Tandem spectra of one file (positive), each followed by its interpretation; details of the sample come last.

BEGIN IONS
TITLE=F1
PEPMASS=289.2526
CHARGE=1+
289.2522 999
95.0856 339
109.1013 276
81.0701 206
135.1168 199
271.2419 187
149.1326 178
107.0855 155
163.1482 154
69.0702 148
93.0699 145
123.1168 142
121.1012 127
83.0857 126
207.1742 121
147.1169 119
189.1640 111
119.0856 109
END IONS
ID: Composition C20H33O+; not identified further. (p = 1.00). Eluted at 6.3 min.
Annotated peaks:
  m/z 69.0702 C5H9+
  m/z 81.0701 C6H9+
  m/z 83.0857 C6H11+
  m/z 93.0699 C7H9+
  m/z 95.0856 C7H11+
  m/z 107.0855 C8H11+
  m/z 109.1013 C8H13+
  m/z 119.0856 C9H11+
  m/z 123.1168 C9H15+
  m/z 147.1169 C11H15+
  m/z 149.1326 C11H17+
  m/z 163.1482 C12H19+
  m/z 189.1640 C14H21+
  m/z 207.1742 C14H23O+
  m/z 271.2419 C20H31+
  m/z 289.2522 precursor

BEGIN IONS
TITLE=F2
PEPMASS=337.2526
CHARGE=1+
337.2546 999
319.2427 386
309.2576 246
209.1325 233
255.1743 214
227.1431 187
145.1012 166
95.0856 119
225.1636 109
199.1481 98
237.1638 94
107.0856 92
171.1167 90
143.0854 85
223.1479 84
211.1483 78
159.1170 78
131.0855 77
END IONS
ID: Composition C24H33O+; not identified further. (p = 0.90). Eluted at 5.4 min.
Annotated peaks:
  m/z 95.0856 C7H11+
  m/z 107.0856 C8H11+
  m/z 131.0855 C10H11+
  m/z 143.0854 C11H11+
  m/z 145.1012 C11H13+
  m/z 159.1170 C12H15+
  m/z 171.1167 C13H15+
  m/z 199.1481 C15H19+
  m/z 209.1325 C16H17+
  m/z 211.1483 C16H19+
  m/z 223.1479 C17H19+
  m/z 225.1636 C17H21+
  m/z 227.1431 C16H19O+
  m/z 237.1638 C18H21+
  m/z 255.1743 C18H23O+
  m/z 309.2576 C23H33+
  m/z 319.2427 C24H31+
  m/z 337.2546 precursor

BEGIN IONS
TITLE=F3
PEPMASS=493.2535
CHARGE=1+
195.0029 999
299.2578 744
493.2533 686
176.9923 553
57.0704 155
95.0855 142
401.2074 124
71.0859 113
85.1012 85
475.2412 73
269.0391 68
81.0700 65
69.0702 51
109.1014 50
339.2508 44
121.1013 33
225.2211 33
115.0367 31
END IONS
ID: Lipid LPG 15:0 (C21H43O9P, [M+Na]+); chains and positions are not fixed. (p = 0.92). Eluted at 6.0 min.
Annotated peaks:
  m/z 57.0704 C4H9+
  m/z 69.0702 C5H9+
  m/z 71.0859 C5H11+
  m/z 81.0700 C6H9+
  m/z 85.1012 C6H13+
  m/z 95.0855 C7H11+
  m/z 109.1014 C8H13+
  m/z 176.9923 C3H7NaO5P+
  m/z 195.0029 C3H9NaO6P+
  m/z 269.0391 C6H15NaO8P+
  m/z 299.2578 C18H35O3+
  m/z 339.2508 C18H36NaO4+
  m/z 401.2074 C18H35NaO6P+
  m/z 493.2533 precursor

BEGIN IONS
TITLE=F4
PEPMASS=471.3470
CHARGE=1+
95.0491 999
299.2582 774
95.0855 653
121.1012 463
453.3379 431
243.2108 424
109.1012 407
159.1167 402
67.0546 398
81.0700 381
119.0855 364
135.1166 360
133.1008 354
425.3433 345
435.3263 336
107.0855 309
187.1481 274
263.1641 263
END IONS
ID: Composition C30H47O4+; not identified further. (p = 1.00). Eluted at 5.9 min.
Annotated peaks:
  m/z 67.0546 C5H7+
  m/z 81.0700 C6H9+
  m/z 95.0491 C6H7O+
  m/z 95.0855 C7H11+
  m/z 107.0855 C8H11+
  m/z 109.1012 C8H13+
  m/z 119.0855 C9H11+
  m/z 159.1167 C12H15+
  m/z 187.1481 C14H19+
  m/z 243.2108 C18H27+
  m/z 263.1641 C16H23O3+
  m/z 299.2582 C18H35O3+
  m/z 435.3263 C30H43O2+
  m/z 453.3379 C30H45O3+

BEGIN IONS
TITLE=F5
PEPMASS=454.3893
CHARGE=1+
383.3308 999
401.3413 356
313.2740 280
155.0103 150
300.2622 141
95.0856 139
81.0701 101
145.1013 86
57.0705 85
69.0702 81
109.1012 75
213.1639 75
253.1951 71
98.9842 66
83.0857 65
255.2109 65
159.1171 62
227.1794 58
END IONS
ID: 5beta-cholestane-3alpha,7alpha,12alpha,26-tetrol, CC(CO)CCCC(C)C1CCC2C3C(O)CC4CC(O)CCC4(C)C3CC(O)C12C or a close isomer (C27H48O4, [M+NH4]+). Likely class: Steroids and steroid derivatives. (p = 0.92). Eluted at 6.0 min.
Annotated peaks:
  m/z 57.0705 C4H9+
  m/z 69.0702 C5H9+
  m/z 81.0701 C6H9+
  m/z 83.0857 C6H11+
  m/z 95.0856 C7H11+
  m/z 109.1012 C8H13+
  m/z 145.1013 C11H13+
  m/z 159.1171 C12H15+
  m/z 213.1639 C16H21+
  m/z 227.1794 C17H23+
  m/z 313.2740 C19H37O3+
  m/z 383.3308 C27H43O+
  m/z 401.3413 C27H45O2+
Ranked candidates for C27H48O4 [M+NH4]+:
  5beta-cholestane-3alpha,7alpha,12alpha,26-tetrol, CC(CO)CCCC(C)C1CCC2C3C(O)CC4CC(O)CCC4(C)C3CC(O)C12C: 27%
  Cholestane-3,7,12,25-tetrol, CC(CCCC(C)(C)O)C1CCC2C3C(O)CC4CC(O)CCC4(C)C3CC(O)C12C: 11%
  5alpha-Cholestane-3alpha,7alpha,16alpha,26-tetrol, CC(CO)CCCC(C)C1C(O)CC2C3C(O)CC4CC(O)CCC4(C)C3CCC21C: 6%
  5beta-Cholestane-3alpha,7alpha,12alpha,23-tetrol, CC(C)CC(O)CC(C)C1CCC2C3C(O)CC4CC(O)CCC4(C)C3CC(O)C12C: 5%
  5beta-cholestane-3alpha,7alpha,12alpha,24-tetrol, CC(C)C(O)CCC(C)C1CCC2C3C(O)CC4CC(O)CCC4(C)C3CC(O)C12C: 5%
  other: 46%

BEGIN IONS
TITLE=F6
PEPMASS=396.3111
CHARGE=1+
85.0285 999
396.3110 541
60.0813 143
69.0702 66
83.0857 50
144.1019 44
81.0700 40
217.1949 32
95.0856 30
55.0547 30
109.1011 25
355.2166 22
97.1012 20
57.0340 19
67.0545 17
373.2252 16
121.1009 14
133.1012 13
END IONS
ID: Composition C23H42NO4+; not identified further. Likely class: Fatty Acyls. (p = 1.00). Eluted at 6.0 min.
Annotated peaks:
  m/z 60.0813 C3H10N+
  m/z 69.0702 C5H9+
  m/z 83.0857 C6H11+
  m/z 85.0285 C4H5O2+
  m/z 144.1019 C7H14NO2+
  m/z 396.3110 precursor

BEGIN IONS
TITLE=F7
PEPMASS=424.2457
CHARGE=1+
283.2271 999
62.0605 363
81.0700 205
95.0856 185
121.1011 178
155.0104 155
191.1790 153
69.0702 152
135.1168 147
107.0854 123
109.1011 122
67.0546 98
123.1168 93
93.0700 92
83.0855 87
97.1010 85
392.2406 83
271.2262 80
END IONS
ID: Level 3: LPE 14:1 | C19H38NO7P | [M+H]+. Eluted at 5.4 min.
Annotated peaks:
  m/z 62.0605 C2H8NO+
  m/z 67.0546 C5H7+
  m/z 69.0702 C5H9+
  m/z 81.0700 C6H9+
  m/z 83.0855 C6H11+
  m/z 93.0700 C7H9+
  m/z 95.0856 C7H11+
  m/z 97.1010 C7H13+
  m/z 107.0854 C8H11+
  m/z 109.1011 C8H13+
  m/z 123.1168 C9H15+
  m/z 155.0104 C3H8O5P+
  m/z 191.1790 C14H23+
  m/z 271.2262 C16H31O3+
  m/z 283.2271 C17H31O3+

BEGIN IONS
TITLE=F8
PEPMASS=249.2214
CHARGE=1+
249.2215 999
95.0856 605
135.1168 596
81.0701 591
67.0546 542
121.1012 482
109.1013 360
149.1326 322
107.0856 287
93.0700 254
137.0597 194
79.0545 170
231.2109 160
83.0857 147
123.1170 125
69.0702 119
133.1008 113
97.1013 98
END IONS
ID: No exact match. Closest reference: FA 16:1 ([M+H-H2O]+ 237.2213), shifted by +12.0000 (+C). Ion formula C17H29O+. The link is tentative. Eluted at 5.2 min.
Annotated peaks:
  m/z 67.0546 C5H7+
  m/z 69.0702 C5H9+
  m/z 79.0545 C6H7+
  m/z 81.0701 C6H9+
  m/z 83.0857 C6H11+
  m/z 93.0700 C7H9+
  m/z 95.0856 C7H11+
  m/z 97.1013 C7H13+
  m/z 107.0856 C8H11+
  m/z 109.1013 C8H13+
  m/z 123.1170 C9H15+
  m/z 149.1326 C11H17+
  m/z 231.2109 C17H27+
  m/z 249.2215 precursor

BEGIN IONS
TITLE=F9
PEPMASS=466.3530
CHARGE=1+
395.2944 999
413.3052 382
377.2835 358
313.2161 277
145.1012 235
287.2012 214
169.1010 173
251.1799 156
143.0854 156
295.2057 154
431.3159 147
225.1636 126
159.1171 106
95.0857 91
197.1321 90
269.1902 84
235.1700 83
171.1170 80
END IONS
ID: Ion C27H48NO5+, likely [M+NH4]+ of C27H44O5; structure open. (p = 0.96). Eluted at 5.5 min.
Annotated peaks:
  m/z 95.0857 C7H11+
  m/z 143.0854 C11H11+
  m/z 145.1012 C11H13+
  m/z 159.1171 C12H15+
  m/z 169.1010 C13H13+
  m/z 171.1170 C13H15+
  m/z 197.1321 C15H17+
  m/z 225.1636 C17H21+
  m/z 235.1700 C15H23O2+
  m/z 251.1799 C19H23+
  m/z 377.2835 C27H37O+
  m/z 395.2944 C27H39O2+
  m/z 413.3052 C27H41O3+
  m/z 431.3159 C27H43O4+
Ranked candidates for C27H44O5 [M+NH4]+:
  3alpha,12alpha-Dihydroxy-7-oxo-5beta-cholestan-26-oic acid, CC(CCCC(C)C1CCC2C3C(=O)CC4CC(O)CCC4(C)C3CC(O)C12C)C(=O)O: 15%
  CC1(C)CCC(C(C)(O)C2CCC3(O)C4=CCC5CC(O)C(O)CC5(C)C4CCC23C)O1: 4%
  other: 81%

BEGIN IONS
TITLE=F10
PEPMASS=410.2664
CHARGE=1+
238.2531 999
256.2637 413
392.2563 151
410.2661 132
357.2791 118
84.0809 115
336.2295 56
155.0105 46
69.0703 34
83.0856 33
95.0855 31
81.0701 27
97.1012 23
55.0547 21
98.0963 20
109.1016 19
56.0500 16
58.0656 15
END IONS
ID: Lipid LPE O-14:1 (C19H40NO6P, [M+H]+); chains and positions are not fixed. (p = 0.93). Eluted at 5.8 min.
Annotated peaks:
  m/z 84.0809 C5H10N+
  m/z 155.0105 C3H8O5P+
  m/z 238.2531 C16H32N+
  m/z 256.2637 C16H34NO+
  m/z 336.2295 C16H35NO4P+
  m/z 392.2563 C19H39NO5P+
  m/z 410.2661 precursor

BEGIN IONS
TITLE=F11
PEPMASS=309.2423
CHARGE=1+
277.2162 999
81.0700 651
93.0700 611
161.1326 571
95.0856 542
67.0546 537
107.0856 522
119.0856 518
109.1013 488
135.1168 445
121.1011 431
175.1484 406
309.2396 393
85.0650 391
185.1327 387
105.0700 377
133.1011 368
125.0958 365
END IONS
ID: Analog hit: FA 18:1;O methyl ester | [M+H-H2O]+ | delta +13.9793 | +O -H2. Ion formula C19H33O3+. Reads as CH2 oxidized to a carbonyl. The formula is firmer than the structure. Eluted at 5.7 min.
Annotated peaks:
  m/z 67.0546 C5H7+
  m/z 81.0700 C6H9+
  m/z 85.0650 C5H9O+
  m/z 93.0700 C7H9+
  m/z 95.0856 C7H11+
  m/z 105.0700 C8H9+
  m/z 107.0856 C8H11+
  m/z 109.1013 C8H13+
  m/z 119.0856 C9H11+
  m/z 125.0958 C8H13O+
  m/z 161.1326 C12H17+
  m/z 175.1484 C13H19+
  m/z 277.2162 C18H29O2+
  m/z 309.2396 precursor

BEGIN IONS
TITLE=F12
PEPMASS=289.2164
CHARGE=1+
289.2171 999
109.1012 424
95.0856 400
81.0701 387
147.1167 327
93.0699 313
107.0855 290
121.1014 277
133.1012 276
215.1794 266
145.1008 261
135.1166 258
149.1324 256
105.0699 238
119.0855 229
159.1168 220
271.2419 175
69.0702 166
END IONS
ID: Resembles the [M+H]+ spectrum of 2-Androstenone (CC12CCC3C(CCC4CC=CCC43C)C1CCC2=O, m/z 273.2213); the precursor differs by +O. Likely C19H28O2, observed as [M+H]+. Reads as an extra oxygen (hydroxylated or oxidized form). The formula is firmer than the structure. Eluted at 6.0 min.
Annotated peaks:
  m/z 69.0702 C5H9+
  m/z 81.0701 C6H9+
  m/z 93.0699 C7H9+
  m/z 95.0856 C7H11+
  m/z 105.0699 C8H9+
  m/z 107.0855 C8H11+
  m/z 109.1012 C8H13+
  m/z 119.0855 C9H11+
  m/z 145.1008 C11H13+
  m/z 147.1167 C11H15+
  m/z 149.1324 C11H17+
  m/z 159.1168 C12H15+
  m/z 215.1794 C16H23+
  m/z 289.2171 precursor

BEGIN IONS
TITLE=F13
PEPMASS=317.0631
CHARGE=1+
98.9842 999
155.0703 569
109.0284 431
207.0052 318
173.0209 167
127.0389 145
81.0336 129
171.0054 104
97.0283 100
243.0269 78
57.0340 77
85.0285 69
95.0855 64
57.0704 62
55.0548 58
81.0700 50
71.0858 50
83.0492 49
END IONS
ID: Composition C9H18O10P+; not identified further. (p = 1.00). Eluted at 6.4 min.
Annotated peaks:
  m/z 55.0548 C4H7+
  m/z 57.0340 C3H5O+
  m/z 57.0704 C4H9+
  m/z 71.0858 C5H11+
  m/z 81.0336 C5H5O+
  m/z 81.0700 C6H9+
  m/z 83.0492 C5H7O+
  m/z 85.0285 C4H5O2+
  m/z 95.0855 C7H11+
  m/z 97.0283 C5H5O2+
  m/z 98.9842 H4O4P+
  m/z 109.0284 C6H5O2+
  m/z 127.0389 C6H7O3+
  m/z 155.0703 C8H11O3+
  m/z 171.0054 C3H8O6P+
  m/z 173.0209 C3H10O6P+
  m/z 207.0052 C6H8O6P+
  m/z 243.0269 C6H12O8P+

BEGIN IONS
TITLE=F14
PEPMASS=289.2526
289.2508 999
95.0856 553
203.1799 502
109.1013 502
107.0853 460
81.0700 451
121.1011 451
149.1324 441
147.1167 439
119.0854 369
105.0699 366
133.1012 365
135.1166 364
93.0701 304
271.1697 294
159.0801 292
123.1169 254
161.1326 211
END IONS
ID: Unknown. Eluted at 5.2 min.

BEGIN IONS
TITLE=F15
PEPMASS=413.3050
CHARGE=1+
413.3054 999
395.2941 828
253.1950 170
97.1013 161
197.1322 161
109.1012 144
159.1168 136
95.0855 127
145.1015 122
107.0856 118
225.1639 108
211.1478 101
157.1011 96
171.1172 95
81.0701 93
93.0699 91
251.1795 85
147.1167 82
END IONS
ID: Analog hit: trihydroxycholestanoic acid | CC(CCCC(C)C1CCC2C3C(O)CC4CC(O)CCC4(C)C3CC(O)C12C)C(=O)O | [M+H-2H2O]+ | delta -2.0157 | -H2. Ion formula C27H41O3+. The scaffold is a hypothesis. Possibly an in-source product of F9. Eluted at 5.5 min.
Annotated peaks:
  m/z 93.0699 C7H9+
  m/z 95.0855 C7H11+
  m/z 107.0856 C8H11+
  m/z 109.1012 C8H13+
  m/z 145.1015 C11H13+
  m/z 147.1167 C11H15+
  m/z 157.1011 C12H13+
  m/z 159.1168 C12H15+
  m/z 171.1172 C13H15+
  m/z 197.1322 C15H17+
  m/z 211.1478 C16H19+
  m/z 225.1639 C17H21+
  m/z 251.1795 C19H23+
  m/z 253.1950 C19H25+
  m/z 395.2941 C27H39O2+
  m/z 413.3054 precursor

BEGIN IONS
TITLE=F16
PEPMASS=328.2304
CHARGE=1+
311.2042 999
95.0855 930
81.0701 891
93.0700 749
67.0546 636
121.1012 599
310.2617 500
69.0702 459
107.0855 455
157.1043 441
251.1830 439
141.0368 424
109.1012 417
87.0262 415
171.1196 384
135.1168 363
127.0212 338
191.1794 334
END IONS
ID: Composition C18H34NO2S+; not identified further. (p = 0.94). Eluted at 5.4 min.
Annotated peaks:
  m/z 67.0546 C5H7+
  m/z 69.0702 C5H9+
  m/z 81.0701 C6H9+
  m/z 87.0262 C4H7S+
  m/z 93.0700 C7H9+
  m/z 95.0855 C7H11+
  m/z 107.0855 C8H11+
  m/z 109.1012 C8H13+
  m/z 127.0212 C6H7OS+
  m/z 141.0368 C7H9OS+
  m/z 157.1043 C9H17S+
  m/z 171.1196 C10H19S+
  m/z 191.1794 C14H23+
  m/z 251.1830 C16H27S+
  m/z 311.2042 C18H31O2S+

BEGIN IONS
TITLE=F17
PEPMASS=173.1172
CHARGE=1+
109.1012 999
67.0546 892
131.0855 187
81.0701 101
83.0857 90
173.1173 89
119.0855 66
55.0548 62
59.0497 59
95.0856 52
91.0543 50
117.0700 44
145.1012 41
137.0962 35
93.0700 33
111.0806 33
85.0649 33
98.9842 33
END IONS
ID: Composition C9H17O3+; not identified further. (p = 1.00). Eluted at 5.6 min.
Annotated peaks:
  m/z 55.0548 C4H7+
  m/z 59.0497 C3H7O+
  m/z 67.0546 C5H7+
  m/z 81.0701 C6H9+
  m/z 83.0857 C6H11+
  m/z 91.0543 C7H7+
  m/z 95.0856 C7H11+
  m/z 109.1012 C8H13+
  m/z 119.0855 C9H11+
  m/z 173.1173 precursor

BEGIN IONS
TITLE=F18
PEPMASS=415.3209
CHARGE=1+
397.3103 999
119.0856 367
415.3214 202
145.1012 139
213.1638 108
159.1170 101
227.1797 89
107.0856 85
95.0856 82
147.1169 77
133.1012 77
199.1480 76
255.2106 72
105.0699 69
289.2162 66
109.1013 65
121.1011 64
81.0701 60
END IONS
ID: Neutral formula C27H46O5 ([M+H-2H2O]+); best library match trihydroxycholestanoic acid, SMILES CC(CCCC(C)C1CCC2C3C(O)CC4CC(O)CCC4(C)C3CC(O)C12C)C(=O)O. Eluted at 5.9 min.
Annotated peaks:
  m/z 95.0856 C7H11+
  m/z 105.0699 C8H9+
  m/z 107.0856 C8H11+
  m/z 109.1013 C8H13+
  m/z 119.0856 C9H11+
  m/z 145.1012 C11H13+
  m/z 147.1169 C11H15+
  m/z 159.1170 C12H15+
  m/z 199.1480 C15H19+
  m/z 213.1638 C16H21+
  m/z 227.1797 C17H23+
  m/z 255.2106 C19H27+
  m/z 289.2162 C19H29O2+
  m/z 397.3103 C27H41O2+
  m/z 415.3214 precursor

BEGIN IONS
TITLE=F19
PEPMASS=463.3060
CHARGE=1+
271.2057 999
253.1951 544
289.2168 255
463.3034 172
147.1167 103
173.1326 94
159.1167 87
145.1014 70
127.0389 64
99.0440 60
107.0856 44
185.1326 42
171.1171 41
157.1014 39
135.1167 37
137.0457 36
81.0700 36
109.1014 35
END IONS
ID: Composition C27H43O6+; not identified further. (p = 0.99). Eluted at 5.1 min.
Annotated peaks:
  m/z 99.0440 C5H7O2+
  m/z 107.0856 C8H11+
  m/z 127.0389 C6H7O3+
  m/z 145.1014 C11H13+
  m/z 147.1167 C11H15+
  m/z 159.1167 C12H15+
  m/z 171.1171 C13H15+
  m/z 173.1326 C13H17+
  m/z 185.1326 C14H17+
  m/z 253.1951 C19H25+
  m/z 271.2057 C19H27O+
  m/z 289.2168 C19H29O2+
  m/z 463.3034 precursor

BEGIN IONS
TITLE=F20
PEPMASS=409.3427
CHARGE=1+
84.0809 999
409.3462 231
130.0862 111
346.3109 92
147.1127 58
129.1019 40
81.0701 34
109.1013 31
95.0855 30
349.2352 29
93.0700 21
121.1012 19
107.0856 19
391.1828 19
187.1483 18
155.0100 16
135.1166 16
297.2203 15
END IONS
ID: Ion C24H45N2O3+, likely [M+H]+ of C24H44N2O3; structure open. (p = 0.97). Eluted at 6.0 min.
Annotated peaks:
  m/z 84.0809 C5H10N+
  m/z 129.1019 C6H13N2O+
  m/z 130.0862 C6H12NO2+
  m/z 147.1127 C6H15N2O2+
  m/z 346.3109 C23H40NO+
  m/z 409.3462 precursor

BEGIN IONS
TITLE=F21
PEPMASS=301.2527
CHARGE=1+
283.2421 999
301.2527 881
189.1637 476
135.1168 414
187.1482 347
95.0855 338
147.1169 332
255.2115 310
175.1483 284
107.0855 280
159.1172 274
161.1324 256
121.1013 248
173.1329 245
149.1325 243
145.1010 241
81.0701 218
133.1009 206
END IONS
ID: Level 3: related to the [M+H-H2O]+ ion of Androsterone, CC12CCC3C(CCC4CC(O)CCC43C)C1CCC2=O, with +C2H4 (+28.0313 Da). That gives C21H33O+. The scaffold is a hypothesis. Eluted at 5.3 min.
Annotated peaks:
  m/z 81.0701 C6H9+
  m/z 95.0855 C7H11+
  m/z 107.0855 C8H11+
  m/z 145.1010 C11H13+
  m/z 147.1169 C11H15+
  m/z 149.1325 C11H17+
  m/z 159.1172 C12H15+
  m/z 161.1324 C12H17+
  m/z 173.1329 C13H17+
  m/z 175.1483 C13H19+
  m/z 187.1482 C14H19+
  m/z 189.1637 C14H21+
  m/z 255.2115 C19H27+
  m/z 283.2421 C21H31+
  m/z 301.2527 precursor

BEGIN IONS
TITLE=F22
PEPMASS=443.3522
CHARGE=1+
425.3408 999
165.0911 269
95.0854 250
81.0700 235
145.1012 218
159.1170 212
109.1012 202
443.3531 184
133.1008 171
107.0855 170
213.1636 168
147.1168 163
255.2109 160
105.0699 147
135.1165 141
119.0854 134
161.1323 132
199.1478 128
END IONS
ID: Level 3: related to the [M+H-H2O]+ ion of 7alpha-Hydroxycholesterol, CC(C)CCCC(C)C1CCC2C3C(O)C=C4CC(O)CCC4(C)C3CCC12C, with +C2H2O2 (+58.0055 Da). Ion formula C29H47O3+. The formula is firmer than the structure. Eluted at 6.4 min.
Annotated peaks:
  m/z 81.0700 C6H9+
  m/z 95.0854 C7H11+
  m/z 105.0699 C8H9+
  m/z 107.0855 C8H11+
  m/z 109.1012 C8H13+
  m/z 119.0854 C9H11+
  m/z 145.1012 C11H13+
  m/z 147.1168 C11H15+
  m/z 159.1170 C12H15+
  m/z 161.1323 C12H17+
  m/z 165.0911 C10H13O2+
  m/z 199.1478 C15H19+
  m/z 213.1636 C16H21+
  m/z 255.2109 C19H27+
  m/z 425.3408 C29H45O2+
  m/z 443.3531 precursor

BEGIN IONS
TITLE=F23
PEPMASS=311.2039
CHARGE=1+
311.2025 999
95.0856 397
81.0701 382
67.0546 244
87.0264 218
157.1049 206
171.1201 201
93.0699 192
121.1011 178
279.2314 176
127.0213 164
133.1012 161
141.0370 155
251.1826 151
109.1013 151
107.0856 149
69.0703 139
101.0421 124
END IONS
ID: Precursor ion composition C18H31O2S+; no structure assigned. Eluted at 5.4 min.
Annotated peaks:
  m/z 67.0546 C5H7+
  m/z 69.0703 C5H9+
  m/z 81.0701 C6H9+
  m/z 87.0264 C4H7S+
  m/z 93.0699 C7H9+
  m/z 95.0856 C7H11+
  m/z 101.0421 C5H9S+
  m/z 107.0856 C8H11+
  m/z 109.1013 C8H13+
  m/z 127.0213 C6H7OS+
  m/z 141.0370 C7H9OS+
  m/z 157.1049 C9H17S+
  m/z 171.1201 C10H19S+
  m/z 251.1826 C16H27S+
  m/z 279.2314 C18H31O2+
  m/z 311.2025 precursor

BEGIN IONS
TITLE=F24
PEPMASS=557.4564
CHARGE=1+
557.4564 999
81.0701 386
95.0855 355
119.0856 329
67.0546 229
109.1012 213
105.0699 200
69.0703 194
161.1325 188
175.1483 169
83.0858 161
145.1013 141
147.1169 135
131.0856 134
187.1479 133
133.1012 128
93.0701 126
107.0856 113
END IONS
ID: Composition C36H61O4+; not identified further. (p = 1.00). Eluted at 6.4 min.
Annotated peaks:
  m/z 67.0546 C5H7+
  m/z 69.0703 C5H9+
  m/z 81.0701 C6H9+
  m/z 83.0858 C6H11+
  m/z 93.0701 C7H9+
  m/z 95.0855 C7H11+
  m/z 105.0699 C8H9+
  m/z 107.0856 C8H11+
  m/z 109.1012 C8H13+
  m/z 119.0856 C9H11+
  m/z 131.0856 C10H11+
  m/z 145.1013 C11H13+
  m/z 147.1169 C11H15+
  m/z 161.1325 C12H17+
  m/z 175.1483 C13H19+
  m/z 187.1479 C14H19+
  m/z 557.4564 precursor

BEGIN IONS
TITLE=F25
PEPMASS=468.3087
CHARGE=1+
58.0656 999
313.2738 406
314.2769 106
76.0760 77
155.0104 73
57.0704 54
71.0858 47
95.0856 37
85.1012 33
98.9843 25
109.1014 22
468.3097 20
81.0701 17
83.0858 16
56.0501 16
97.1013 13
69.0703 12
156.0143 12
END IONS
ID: Composition C22H47NO7P+; not identified further. (p = 0.97). Eluted at 6.3 min.
Annotated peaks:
  m/z 57.0704 C4H9+
  m/z 58.0656 C3H8N+
  m/z 71.0858 C5H11+
  m/z 76.0760 C3H10NO+
  m/z 155.0104 C3H8O5P+
  m/z 313.2738 C19H37O3+
  m/z 468.3097 precursor

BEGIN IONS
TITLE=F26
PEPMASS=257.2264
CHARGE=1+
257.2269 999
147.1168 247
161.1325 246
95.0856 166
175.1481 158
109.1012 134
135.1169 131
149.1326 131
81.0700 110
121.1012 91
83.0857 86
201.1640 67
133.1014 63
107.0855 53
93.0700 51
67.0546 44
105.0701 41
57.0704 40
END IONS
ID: Composition C19H29+; not identified further. Likely class: Steroids and steroid derivatives. (p = 1.00). Eluted at 5.2 min.
Annotated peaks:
  m/z 57.0704 C4H9+
  m/z 67.0546 C5H7+
  m/z 81.0700 C6H9+
  m/z 83.0857 C6H11+
  m/z 93.0700 C7H9+
  m/z 95.0856 C7H11+
  m/z 105.0701 C8H9+
  m/z 107.0855 C8H11+
  m/z 109.1012 C8H13+
  m/z 147.1168 C11H15+
  m/z 149.1326 C11H17+
  m/z 161.1325 C12H17+
  m/z 175.1481 C13H19+
  m/z 201.1640 C15H21+
  m/z 257.2269 precursor
Ranked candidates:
  Androstane-3,17-diol, CC12CCC3C(CCC4CC(O)CCC43C)C1CCC2O as [M+H-2H2O]+: 12%
  CC12CCCC1C1CC=C3CC(O)CCC3(C)C1CC2 as [M+H-H2O]+: 9%
  CC12CCCC=C1CCC1C2CCC2(C)C(O)CCC12 as [M+H-H2O]+: 9%
  other: 70%

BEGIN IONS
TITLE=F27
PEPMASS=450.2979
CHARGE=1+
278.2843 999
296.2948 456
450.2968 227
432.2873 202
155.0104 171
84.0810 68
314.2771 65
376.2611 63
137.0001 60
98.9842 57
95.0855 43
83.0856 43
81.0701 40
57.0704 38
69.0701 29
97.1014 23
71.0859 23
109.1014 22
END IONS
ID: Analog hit: LPE O-16:1 | [M+H]+ | delta +12.0000 | +C. Ion C22H45NO6P+, neutral C22H44NO6P. The scaffold is a hypothesis. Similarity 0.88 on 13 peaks. Eluted at 6.4 min.
Annotated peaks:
  m/z 81.0701 C6H9+
  m/z 83.0856 C6H11+
  m/z 84.0810 C5H10N+
  m/z 95.0855 C7H11+
  m/z 97.1014 C7H13+
  m/z 98.9842 H4O4P+
  m/z 109.1014 C8H13+
  m/z 155.0104 C3H8O5P+
  m/z 278.2843 C19H36N+
  m/z 296.2948 C19H38NO+
  m/z 376.2611 C19H39NO4P+
  m/z 432.2873 C22H43NO5P+
  m/z 450.2968 precursor

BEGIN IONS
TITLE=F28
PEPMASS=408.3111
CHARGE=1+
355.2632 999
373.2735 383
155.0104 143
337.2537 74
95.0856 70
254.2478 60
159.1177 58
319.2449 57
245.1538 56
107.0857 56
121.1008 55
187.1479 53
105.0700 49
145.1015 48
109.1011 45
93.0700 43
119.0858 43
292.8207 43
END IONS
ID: Composition C24H42NO4+; not identified further. (p = 1.00). Eluted at 5.6 min.
Annotated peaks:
  m/z 93.0700 C7H9+
  m/z 95.0856 C7H11+
  m/z 105.0700 C8H9+
  m/z 107.0857 C8H11+
  m/z 109.1011 C8H13+
  m/z 119.0858 C9H11+
  m/z 145.1015 C11H13+
  m/z 159.1177 C12H15+
  m/z 187.1479 C14H19+
  m/z 254.2478 C16H32NO+
  m/z 337.2537 C24H33O+
  m/z 355.2632 C24H35O2+
  m/z 373.2735 C24H37O3+
Ranked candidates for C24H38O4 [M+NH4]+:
  Apocholic acid, CC(CCC(=O)O)C1CCC2=C3CCC4CC(O)CCC4(C)C3CC(O)C21C: 37%
  7alpha-hydroxy-3-oxo-5beta-cholan-24-oate, CC(CCC(=O)O)C1CCC2C3C(O)CC4CC(=O)CCC4(C)C3CCC12C: 7%
  other: 56%

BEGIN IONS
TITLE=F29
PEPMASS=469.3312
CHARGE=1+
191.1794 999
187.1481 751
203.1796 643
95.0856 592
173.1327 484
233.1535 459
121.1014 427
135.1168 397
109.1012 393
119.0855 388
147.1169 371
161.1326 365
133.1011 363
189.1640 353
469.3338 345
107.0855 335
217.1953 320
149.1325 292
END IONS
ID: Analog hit: 3-O-acetyl-11-hydroxy-beta-boswellic acid | CC(=O)OC1CCC2(C)C(CCC3(C)C2C(O)C=C2C4C(C)C(C)CCC4(C)CCC23C)C1(C)C(=O)O | [M+H-H2O]+ | delta -28.0313 | -C2H4. That gives C30H45O4+. The link is tentative. Eluted at 5.4 min.
Annotated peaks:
  m/z 95.0856 C7H11+
  m/z 107.0855 C8H11+
  m/z 109.1012 C8H13+
  m/z 119.0855 C9H11+
  m/z 147.1169 C11H15+
  m/z 149.1325 C11H17+
  m/z 161.1326 C12H17+
  m/z 173.1327 C13H17+
  m/z 187.1481 C14H19+
  m/z 189.1640 C14H21+
  m/z 191.1794 C14H23+
  m/z 203.1796 C15H23+
  m/z 217.1953 C16H25+
  m/z 233.1535 C15H21O2+
  m/z 469.3338 precursor

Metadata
Source given for the study: environmental samples
Instrument: Q Exactive
Preparation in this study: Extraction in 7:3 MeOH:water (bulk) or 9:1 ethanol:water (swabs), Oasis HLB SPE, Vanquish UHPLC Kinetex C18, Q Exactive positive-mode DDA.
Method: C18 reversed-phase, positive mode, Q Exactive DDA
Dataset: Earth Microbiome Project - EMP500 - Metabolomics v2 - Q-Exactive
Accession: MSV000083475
